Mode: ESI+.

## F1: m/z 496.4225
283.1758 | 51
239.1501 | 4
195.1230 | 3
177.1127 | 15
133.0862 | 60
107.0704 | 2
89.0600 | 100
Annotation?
Likely formula C26H54O7 ([M+NH4]+, ion C26H58NO7+). Elutes at 432 s.
Chance of each structure for C26H54O7 [M+NH4]+: 3,6,9,12,15,18-Hexaoxadotriacontan-1-ol, CCCCCCCCCCCCCCOCCOCCOCCOCCOCCOCCO (30%); CCCCCCCCCCCCC(C)OCCOCCOCCOCCOCCOCCO (in silico) (7%); something else (63%)

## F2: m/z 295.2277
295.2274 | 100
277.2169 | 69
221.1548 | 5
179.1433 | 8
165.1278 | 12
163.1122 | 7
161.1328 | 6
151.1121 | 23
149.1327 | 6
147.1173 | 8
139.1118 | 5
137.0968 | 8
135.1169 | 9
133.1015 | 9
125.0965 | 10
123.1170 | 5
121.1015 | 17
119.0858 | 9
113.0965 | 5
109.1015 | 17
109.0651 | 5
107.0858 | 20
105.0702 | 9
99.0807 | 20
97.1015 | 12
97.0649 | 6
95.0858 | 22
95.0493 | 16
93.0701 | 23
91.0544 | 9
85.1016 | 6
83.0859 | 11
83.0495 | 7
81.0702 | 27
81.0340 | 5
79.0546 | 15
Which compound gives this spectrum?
The ion is C18H31O3+. Elutes at 434 s.

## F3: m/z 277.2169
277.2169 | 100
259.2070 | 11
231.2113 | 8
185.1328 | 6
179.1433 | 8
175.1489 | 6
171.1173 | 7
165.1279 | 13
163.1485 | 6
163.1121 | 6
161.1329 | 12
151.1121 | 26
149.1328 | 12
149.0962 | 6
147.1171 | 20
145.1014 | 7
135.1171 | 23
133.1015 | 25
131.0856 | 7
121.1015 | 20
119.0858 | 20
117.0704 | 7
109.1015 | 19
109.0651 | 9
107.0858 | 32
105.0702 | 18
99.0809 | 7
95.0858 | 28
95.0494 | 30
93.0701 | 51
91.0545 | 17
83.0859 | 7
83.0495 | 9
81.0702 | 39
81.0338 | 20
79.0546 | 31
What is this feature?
The ion is C18H29O2+. Elutes at 435 s.

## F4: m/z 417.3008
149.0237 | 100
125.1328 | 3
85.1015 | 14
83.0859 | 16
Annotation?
Likely formula C26H40O4 ([M+H]+, ion C26H41O4+). Elutes at 447 s.
Chance of each structure for C26H40O4 [M+H]+: CCCCCC=CCCOC(=O)c1ccccc1C(=O)OCCCCCCCCC (in silico) (13%); something else (87%)

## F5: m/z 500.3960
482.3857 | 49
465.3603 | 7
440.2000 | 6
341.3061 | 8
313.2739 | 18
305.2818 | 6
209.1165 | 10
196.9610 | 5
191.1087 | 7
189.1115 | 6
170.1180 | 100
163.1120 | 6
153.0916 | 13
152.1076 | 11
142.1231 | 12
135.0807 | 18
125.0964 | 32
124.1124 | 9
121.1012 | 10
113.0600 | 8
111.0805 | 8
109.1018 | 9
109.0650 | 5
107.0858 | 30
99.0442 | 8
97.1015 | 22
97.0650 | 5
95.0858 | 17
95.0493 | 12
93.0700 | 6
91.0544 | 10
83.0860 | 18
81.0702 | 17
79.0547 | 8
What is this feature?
Likely formula C28H53NO6 ([M+H]+, ion C28H54NO6+). Elutes at 449 s.

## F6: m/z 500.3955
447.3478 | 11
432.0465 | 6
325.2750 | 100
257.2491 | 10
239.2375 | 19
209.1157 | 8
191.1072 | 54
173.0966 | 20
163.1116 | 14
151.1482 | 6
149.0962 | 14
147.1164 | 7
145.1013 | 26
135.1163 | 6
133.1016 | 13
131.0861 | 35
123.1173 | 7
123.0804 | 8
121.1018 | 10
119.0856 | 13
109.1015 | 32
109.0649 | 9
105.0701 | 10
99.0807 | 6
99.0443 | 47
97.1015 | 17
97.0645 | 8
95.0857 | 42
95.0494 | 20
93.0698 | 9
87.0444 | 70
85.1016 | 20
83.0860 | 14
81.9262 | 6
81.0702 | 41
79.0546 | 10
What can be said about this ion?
Ion formula probably C28H54NO6+. Elutes at 458 s.

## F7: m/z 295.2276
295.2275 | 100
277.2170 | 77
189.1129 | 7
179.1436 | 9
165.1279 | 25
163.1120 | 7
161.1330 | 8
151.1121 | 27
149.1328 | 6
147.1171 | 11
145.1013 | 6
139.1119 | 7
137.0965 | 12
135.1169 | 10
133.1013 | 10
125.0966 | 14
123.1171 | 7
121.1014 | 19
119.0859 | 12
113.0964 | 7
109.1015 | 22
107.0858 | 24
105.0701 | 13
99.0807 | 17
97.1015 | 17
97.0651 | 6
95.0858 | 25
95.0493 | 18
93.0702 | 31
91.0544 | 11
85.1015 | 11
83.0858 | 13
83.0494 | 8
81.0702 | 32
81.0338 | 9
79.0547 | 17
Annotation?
The ion is C18H31O3+. Elutes at 461 s.

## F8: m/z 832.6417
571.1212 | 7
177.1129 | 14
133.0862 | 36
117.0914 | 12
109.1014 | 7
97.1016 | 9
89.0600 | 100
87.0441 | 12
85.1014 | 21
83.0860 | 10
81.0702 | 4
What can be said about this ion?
Likely formula C42H86O14 ([M+NH4]+, ion C42H90NO14+). Class: Organooxygen compounds. Elutes at 465 s.
Chance of each structure for C42H86O14 [M+NH4]+: CCCCCCCCCCCCCCCCOCCOCCOCCOCCOCCOCCOCCOCCOCCOCCOCCOCCOCCO (30%); something else (70%)

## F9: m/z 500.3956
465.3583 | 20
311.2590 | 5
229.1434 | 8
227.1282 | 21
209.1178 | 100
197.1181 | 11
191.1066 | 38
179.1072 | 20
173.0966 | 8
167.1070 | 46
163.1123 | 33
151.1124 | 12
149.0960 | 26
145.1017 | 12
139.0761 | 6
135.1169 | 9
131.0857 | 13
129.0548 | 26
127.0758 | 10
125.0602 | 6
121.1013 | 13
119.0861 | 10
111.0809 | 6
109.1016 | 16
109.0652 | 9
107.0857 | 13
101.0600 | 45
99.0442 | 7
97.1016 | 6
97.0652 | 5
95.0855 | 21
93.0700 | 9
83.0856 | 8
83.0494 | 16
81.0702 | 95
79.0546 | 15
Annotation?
The ion is C28H54NO6+. Elutes at 471 s.

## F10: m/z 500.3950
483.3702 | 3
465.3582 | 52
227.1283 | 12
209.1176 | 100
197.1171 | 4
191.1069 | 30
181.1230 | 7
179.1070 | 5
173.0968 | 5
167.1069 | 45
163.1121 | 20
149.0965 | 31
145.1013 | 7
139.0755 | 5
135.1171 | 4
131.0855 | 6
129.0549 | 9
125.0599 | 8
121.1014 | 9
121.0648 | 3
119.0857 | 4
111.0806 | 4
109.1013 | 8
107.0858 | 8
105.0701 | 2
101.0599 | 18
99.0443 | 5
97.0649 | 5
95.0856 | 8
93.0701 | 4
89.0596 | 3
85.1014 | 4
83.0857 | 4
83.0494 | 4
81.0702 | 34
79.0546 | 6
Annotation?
The ion is C28H54NO6+. Elutes at 478 s.

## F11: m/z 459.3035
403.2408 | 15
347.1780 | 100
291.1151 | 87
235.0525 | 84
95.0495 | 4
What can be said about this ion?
Likely formula C28H43O3P ([M+H]+, ion C28H44O3P+). Elutes at 508 s.
Chance of each structure for C28H43O3P [M+H]+: bis(2,4-ditert-butylphenyl) hydrogen phosphite, CC(C)(C)c1ccc(OP(O)Oc2ccc(C(C)(C)C)cc2C(C)(C)C)c(C(C)(C)C)c1 (49%); bis(3,5-ditert-butylphenyl) hydrogen phosphite, CC(C)(C)c1cc(OP(O)Oc2cc(C(C)(C)C)cc(C(C)(C)C)c2)cc(C(C)(C)C)c1 (3%); bis(3,4-ditert-butylphenyl) hydrogen phosphite, CC(C)(C)c1ccc(OP(O)Oc2ccc(C(C)(C)C)c(C(C)(C)C)c2)cc1C(C)(C)C (3%); something else (45%)

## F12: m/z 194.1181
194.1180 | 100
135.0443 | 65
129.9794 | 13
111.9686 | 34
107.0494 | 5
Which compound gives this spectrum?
The ion is C11H16NO2+. Elutes at 584 s.
Chance of each structure for C11H16NO2 [M]+: (4-carboxyphenyl)methyl-trimethylazanium, C[N+](C)(C)Cc1ccc(C(=O)O)cc1 (32%); something else (68%)

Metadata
Study organism: Homo sapiens
Instrument: Q Exactive
Sample: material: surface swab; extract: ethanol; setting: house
Study: Homechem LCMS data
